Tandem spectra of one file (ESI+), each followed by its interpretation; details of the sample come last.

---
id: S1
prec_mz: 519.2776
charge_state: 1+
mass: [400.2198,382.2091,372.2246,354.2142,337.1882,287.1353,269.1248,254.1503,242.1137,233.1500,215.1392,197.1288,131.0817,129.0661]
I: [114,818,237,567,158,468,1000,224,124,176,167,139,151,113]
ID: Likely formula C21H38N6O9 ([M+H]+, ion C21H39N6O9+). tR 46 s.
Peaks:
- 400.2198 C17H30N5O6+ (C4H9NO3 lost)
- 382.2091 C17H28N5O5+ (C4H11NO4 lost)
- 354.2142 C16H28N5O4+ (C5H11NO5 lost)
- 337.1882 C16H25N4O4+ (C5H14N2O5 lost)
- 287.1353 C11H19N4O5+
- 269.1248 C11H17N4O4+
- 254.1503 C12H20N3O3+
- 242.1137 C10H16N3O4+
- 233.1500 C10H21N2O4+
- 215.1392 C10H19N2O3+
- 197.1288 C10H17N2O2+
- 131.0817 C5H11N2O2+
- 129.0661 C5H9N2O2+

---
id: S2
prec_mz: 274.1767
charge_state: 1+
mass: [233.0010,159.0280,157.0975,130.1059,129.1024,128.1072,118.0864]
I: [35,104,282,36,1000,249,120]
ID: Likely formula C12H23N3O4 ([M+H]+, ion C12H24N3O4+). tR 47 s.
Peaks:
- 157.0975 C7H13N2O2+ (C5H11NO2 lost)
- 129.1024 C6H13N2O+ (C6H11NO3 lost)
- 128.1072 C7H14NO+ (C5H10N2O3 lost)
- 118.0864 C5H12NO2+ (C7H12N2O2 lost)
Chance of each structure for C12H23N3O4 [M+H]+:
- Gly-Val-Val, CC(C)C(NC(=O)C(NC(=O)CN)C(C)C)C(=O)O: 0.45
- Val-Gly-Val, CC(C)C(N)C(=O)NCC(=O)NC(C(=O)O)C(C)C: 0.05
- none of these: 0.50

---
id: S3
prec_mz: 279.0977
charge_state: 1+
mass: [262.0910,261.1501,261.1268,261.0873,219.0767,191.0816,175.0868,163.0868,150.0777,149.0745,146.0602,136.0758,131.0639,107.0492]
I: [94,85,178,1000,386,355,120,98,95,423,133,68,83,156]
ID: Likely formula C13H14N2O5 ([M+H]+, ion C13H15N2O5+). tR 36 s.
Peaks:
- 261.0873 C13H13N2O4+ (H2O lost)
- 219.0767 C11H11N2O3+ (C2H4O2 lost)
- 191.0816 C10H11N2O2+ (C3H4O3 lost)
- 175.0868 C10H11N2O+ (C3H4O4 lost)
- 163.0868 C9H11N2O+ (C4H4O4 lost)
- 146.0602 C9H8NO+ (C4H7NO4 lost)
- 136.0758 C8H10NO+ (C5H5NO4 lost)
- 107.0492 C7H7O+ (C6H8N2O4 lost)

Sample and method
Source: Lysobacter sp. YR284
Mass spectrometer: Q Exactive
Study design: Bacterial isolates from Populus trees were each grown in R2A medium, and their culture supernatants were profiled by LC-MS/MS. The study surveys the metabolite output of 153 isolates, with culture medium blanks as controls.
Medium: R2A
Extract: methanol-water (1:1)
Material: culture supernatant
Method: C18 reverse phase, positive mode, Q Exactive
Strain: Lysobacter sp. YR284
Dataset: Populus trees 153 microbial isolates
